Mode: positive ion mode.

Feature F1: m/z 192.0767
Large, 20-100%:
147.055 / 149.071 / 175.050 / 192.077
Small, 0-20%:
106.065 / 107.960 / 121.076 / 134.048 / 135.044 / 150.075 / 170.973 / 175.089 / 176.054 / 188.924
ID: The ion is C9H10N3O2+. Estimated probability 1.00. RT = 40 s.
Assigned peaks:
  106.065 C7H8N+ (loss of C2H2N2O2)
  121.076 C7H9N2+ (loss of C2HNO2)
  135.044 C8H7O2+ (loss of CH3N3)
  147.055 C8H7N2O+ (loss of CH3NO)
  149.071 C8H9N2O+ (loss of HNCO)
  175.050 C9H7N2O2+ (loss of NH3)
  192.077 C9H10N3O2+ (precursor)

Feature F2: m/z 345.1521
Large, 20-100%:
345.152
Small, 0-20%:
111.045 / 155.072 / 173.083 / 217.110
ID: The ion is C14H26NaO8+. Likely class: Fatty Acyls. Another ion of the same compound would help confirm this. Estimated probability 0.96. RT = 15 s.
Assigned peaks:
  111.045 C6H7O2+
  217.110 C10H17O5+
  345.152 C14H26NaO8+ (precursor)

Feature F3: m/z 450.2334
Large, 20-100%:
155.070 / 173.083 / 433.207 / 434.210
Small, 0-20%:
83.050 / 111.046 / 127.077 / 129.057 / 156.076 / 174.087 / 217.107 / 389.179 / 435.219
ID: The ion is C20H36NO10+. Likely class: Carboxylic acids and derivatives. Estimated probability 0.99. RT = 35 s.
Assigned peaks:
  83.050 C5H7O+
  111.046 C6H7O2+
  217.107 C10H17O5+
  389.179 C18H29O9+ (loss of C2H7NO)
  433.207 C20H33O10+ (loss of NH3)

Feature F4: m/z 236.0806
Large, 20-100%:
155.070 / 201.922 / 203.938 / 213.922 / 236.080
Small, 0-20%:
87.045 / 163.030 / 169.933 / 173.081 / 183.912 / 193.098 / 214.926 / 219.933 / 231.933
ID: No annotation. RT = 14 s

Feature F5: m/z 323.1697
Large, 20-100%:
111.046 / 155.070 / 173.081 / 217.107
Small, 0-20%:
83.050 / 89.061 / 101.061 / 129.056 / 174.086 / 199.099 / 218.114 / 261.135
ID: The ion is C14H27O8+. Likely class: Fatty Acyls. Estimated probability 0.98. RT = 15 s.
Assigned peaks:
  111.046 C6H7O2+
  129.056 C6H9O3+
  217.107 C10H17O5+
  261.135 C12H21O6+ (loss of C2H6O2)

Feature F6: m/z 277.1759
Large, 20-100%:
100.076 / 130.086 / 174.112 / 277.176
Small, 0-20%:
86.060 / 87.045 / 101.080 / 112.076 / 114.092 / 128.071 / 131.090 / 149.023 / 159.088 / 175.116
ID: Likely formula C12H24N2O5 ([M+H]+, ion C12H25N2O5+). Likely class: Oxazinanes. Estimated probability 0.92. RT = 24 s.
Assigned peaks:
  100.076 C5H10NO+
  112.076 C6H10NO+
  114.092 C6H12NO+
  128.071 C6H10NO2+
  130.086 C6H12NO2+
  149.023 C8H5O3+
  174.112 C8H16NO3+
  277.176 C12H25N2O5+ (precursor)
Structure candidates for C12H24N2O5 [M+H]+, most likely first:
  [O-][N+]1(CCOCC[N+]2([O-])CCOCC2)CCOCC1 (in silico): 0.15
  4-[2-(2-morpholin-4-yloxyethoxy)ethoxy]morpholine, C(CON1CCOCC1)OCCON1CCOCC1: 0.04
  not listed: 0.81

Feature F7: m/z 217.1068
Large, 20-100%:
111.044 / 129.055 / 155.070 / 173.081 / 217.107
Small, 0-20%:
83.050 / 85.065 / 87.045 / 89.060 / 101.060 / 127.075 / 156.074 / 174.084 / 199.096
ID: The ion is C10H17O5+. Estimated probability 0.99. RT = 2 s.
Assigned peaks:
  83.050 C5H7O+
  87.045 C4H7O2+
  89.060 C4H9O2+
  101.060 C5H9O2+
  111.044 C6H7O2+
  127.075 C7H11O2+ (loss of C3H6O3)
  129.055 C6H9O3+ (loss of C4H8O2)
  199.096 C10H15O4+ (loss of H2O)
  217.107 C10H17O5+ (precursor)

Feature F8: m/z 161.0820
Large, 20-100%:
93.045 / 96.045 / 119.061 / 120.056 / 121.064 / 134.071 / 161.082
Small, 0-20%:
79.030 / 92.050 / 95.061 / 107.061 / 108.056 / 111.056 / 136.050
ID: The ion is C8H9N4+. Estimated probability 1.00. RT = 8 s.
Assigned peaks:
  79.030 C4H3N2+ (loss of C4H6N2)
  92.050 C6H6N+ (loss of C2H3N3)
  93.045 C5H5N2+ (loss of C3H4N2)
  95.061 C5H7N2+ (loss of C3H2N2)
  107.061 C6H7N2+ (loss of C2H2N2)
  108.056 C5H6N3+ (loss of C3H3N)
  119.061 C7H7N2+ (loss of CH2N2)
  120.056 C6H6N3+ (loss of C2H3N)
  134.071 C7H8N3+ (loss of HCN)
  161.082 C8H9N4+ (precursor)

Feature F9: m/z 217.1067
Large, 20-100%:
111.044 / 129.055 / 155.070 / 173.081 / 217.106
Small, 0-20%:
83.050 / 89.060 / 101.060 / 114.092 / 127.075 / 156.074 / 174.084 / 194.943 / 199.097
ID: The ion is C10H17O5+. Estimated probability 0.99. RT = 43 s.
Assigned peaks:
  83.050 C5H7O+
  89.060 C4H9O2+
  101.060 C5H9O2+
  111.044 C6H7O2+
  127.075 C7H11O2+ (loss of C3H6O3)
  129.055 C6H9O3+ (loss of C4H8O2)
  199.097 C10H15O4+ (loss of H2O)
  217.106 C10H17O5+ (precursor)

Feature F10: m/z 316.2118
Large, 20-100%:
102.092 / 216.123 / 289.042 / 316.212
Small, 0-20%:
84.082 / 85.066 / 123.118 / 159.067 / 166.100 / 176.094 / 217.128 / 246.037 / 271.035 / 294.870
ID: Likely formula C16H29NO5 ([M+H]+, ion C16H30NO5+). Estimated probability 0.96. RT = 36 s.
Assigned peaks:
  84.082 C5H10N+
  85.066 C5H9O+
  102.092 C5H12NO+
  123.118 C9H15+
  159.067 C7H11O4+
  176.094 C7H14NO4+
  216.123 C10H18NO4+
  316.212 C16H30NO5+ (precursor)
Structure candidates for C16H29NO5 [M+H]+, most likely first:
  COC(=O)CCC(=O)OCCN1C(C)(C)CC(O)CC1(C)C: 0.37
  C=C(CC(=O)OC)OOCCN1C(C)(C)CC(O)CC1(C)C: 0.04
  CC1(C)CC(O)CC(C)(C)N1CCOC(=O)CCCC(=O)O (in silico): 0.03
  not listed: 0.56

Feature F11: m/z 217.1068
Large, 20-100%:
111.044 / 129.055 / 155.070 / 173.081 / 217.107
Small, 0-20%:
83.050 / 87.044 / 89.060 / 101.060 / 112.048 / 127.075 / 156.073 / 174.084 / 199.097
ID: The ion is C10H17O5+. Estimated probability 0.99. RT = 8 s.
Assigned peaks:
  83.050 C5H7O+
  89.060 C4H9O2+
  101.060 C5H9O2+
  111.044 C6H7O2+
  127.075 C7H11O2+ (loss of C3H6O3)
  129.055 C6H9O3+ (loss of C4H8O2)
  199.097 C10H15O4+ (loss of H2O)
  217.107 C10H17O5+ (precursor)

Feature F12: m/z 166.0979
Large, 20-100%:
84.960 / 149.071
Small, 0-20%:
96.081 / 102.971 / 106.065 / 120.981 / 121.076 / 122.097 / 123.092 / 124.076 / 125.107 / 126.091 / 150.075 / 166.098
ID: Likely formula C8H11N3O ([M+H]+, ion C8H12N3O+). Estimated probability 0.97. RT = 21 s.
Assigned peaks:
  96.081 C6H10N+ (loss of C2H2N2O)
  106.065 C7H8N+ (loss of CH4N2O)
  121.076 C7H9N2+ (loss of CH3NO)
  123.092 C7H11N2+ (loss of HNCO)
  124.076 C7H10NO+ (loss of CH2N2)
  149.071 C8H9N2O+ (loss of NH3)
  166.098 C8H12N3O+ (precursor)
Structure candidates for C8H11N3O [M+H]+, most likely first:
  (3-amino-4-methylphenyl)urea, Cc1ccc(NC(N)=O)cc1N: 0.17
  (5-amino-2-methylphenyl)urea, Cc1ccc(N)cc1NC(N)=O: 0.03
  not listed: 0.80

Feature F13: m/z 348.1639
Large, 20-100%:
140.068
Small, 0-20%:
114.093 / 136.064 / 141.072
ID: No confident match or formula. RT = 45 s

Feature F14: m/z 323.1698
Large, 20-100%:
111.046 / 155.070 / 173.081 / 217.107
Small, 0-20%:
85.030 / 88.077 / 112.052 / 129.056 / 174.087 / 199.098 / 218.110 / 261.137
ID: The ion is C14H27O8+. Likely class: Fatty Acyls. Estimated probability 0.98. RT = 40 s.
Assigned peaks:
  85.030 C4H5O2+
  111.046 C6H7O2+
  129.056 C6H9O3+
  217.107 C10H17O5+

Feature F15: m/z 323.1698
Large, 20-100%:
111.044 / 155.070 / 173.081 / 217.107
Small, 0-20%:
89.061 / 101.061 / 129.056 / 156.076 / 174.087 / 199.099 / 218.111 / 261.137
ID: The ion is C14H27O8+. Likely class: Fatty Acyls. Estimated probability 0.98. RT = 9 s.
Assigned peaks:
  89.061 C4H9O2+
  101.061 C5H9O2+
  111.044 C6H7O2+
  129.056 C6H9O3+
  217.107 C10H17O5+

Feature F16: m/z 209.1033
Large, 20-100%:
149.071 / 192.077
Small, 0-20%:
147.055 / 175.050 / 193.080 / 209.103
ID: The ion is C9H13N4O2+. Estimated probability 1.00. RT = 42 s.
Assigned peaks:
  149.071 C8H9N2O+ (loss of CH4N2O)
  192.077 C9H10N3O2+ (loss of NH3)
  209.103 C9H13N4O2+ (precursor)
Structure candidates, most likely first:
  [3-(carbamoylamino)-4-methylphenyl]urea, Cc1ccc(NC(N)=O)cc1NC(N)=O as [M+H]+: 0.19
  [3-(carbamoylamino)-2-methylphenyl]urea, Cc1c(NC(N)=O)cccc1NC(N)=O as [M+H]+: 0.06
  (3-isocyanato-4-methylphenyl)urea, Cc1ccc(NC(N)=O)cc1N=C=O as [M+NH4]+: 0.05
  not listed: 0.70

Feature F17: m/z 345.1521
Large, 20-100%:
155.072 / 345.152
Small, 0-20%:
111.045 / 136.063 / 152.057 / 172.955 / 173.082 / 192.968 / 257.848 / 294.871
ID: Likely formula C14H26O8 ([M+Na]+, ion C14H26NaO8+). Likely class: Fatty Acyls. Another ion of the same compound would help confirm this. Estimated probability 0.92. RT = 30 s.
Assigned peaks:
  111.045 C6H7O2+
  345.152 C14H26NaO8+ (precursor)

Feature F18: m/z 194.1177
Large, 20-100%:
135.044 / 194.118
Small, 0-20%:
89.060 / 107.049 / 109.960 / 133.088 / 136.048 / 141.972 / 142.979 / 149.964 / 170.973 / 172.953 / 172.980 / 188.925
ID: The ion is C11H16NO2+. Estimated probability 0.99. RT = 16 s.
Assigned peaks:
  107.049 C7H7O+ (loss of C4H9NO)
  135.044 C8H7O2+ (loss of C3H9N)
  194.118 C11H16NO2+ (precursor)

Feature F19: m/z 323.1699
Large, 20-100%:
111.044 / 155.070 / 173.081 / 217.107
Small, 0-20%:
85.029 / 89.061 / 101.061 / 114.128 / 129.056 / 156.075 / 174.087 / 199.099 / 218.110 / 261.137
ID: The ion is C14H27O8+. Likely class: Fatty Acyls. Estimated probability 0.98. RT = 34 s.
Assigned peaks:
  85.029 C4H5O2+
  89.061 C4H9O2+
  111.044 C6H7O2+
  129.056 C6H9O3+
  217.107 C10H17O5+
  261.137 C12H21O6+ (loss of C2H6O2)

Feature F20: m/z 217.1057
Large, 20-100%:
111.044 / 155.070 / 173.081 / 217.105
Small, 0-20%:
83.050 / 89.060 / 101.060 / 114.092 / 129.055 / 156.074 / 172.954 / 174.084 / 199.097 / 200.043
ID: The ion is C10H17O5+. Estimated probability 0.99. RT = 32 s.
Assigned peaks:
  83.050 C5H7O+
  89.060 C4H9O2+
  101.060 C5H9O2+
  111.044 C6H7O2+
  129.055 C6H9O3+ (loss of C4H8O2)
  199.097 C10H15O4+ (loss of H2O)
  217.105 C10H17O5+ (precursor)

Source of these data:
Sample origin: Homo sapiens
Mass spectrometer: Q Exactive
Study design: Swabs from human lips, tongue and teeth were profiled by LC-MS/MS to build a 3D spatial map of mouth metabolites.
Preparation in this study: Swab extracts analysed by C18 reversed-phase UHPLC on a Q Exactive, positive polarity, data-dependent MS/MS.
Material: mouth swab
Method: C18 RP-UHPLC, Q Exactive, positive mode
Title: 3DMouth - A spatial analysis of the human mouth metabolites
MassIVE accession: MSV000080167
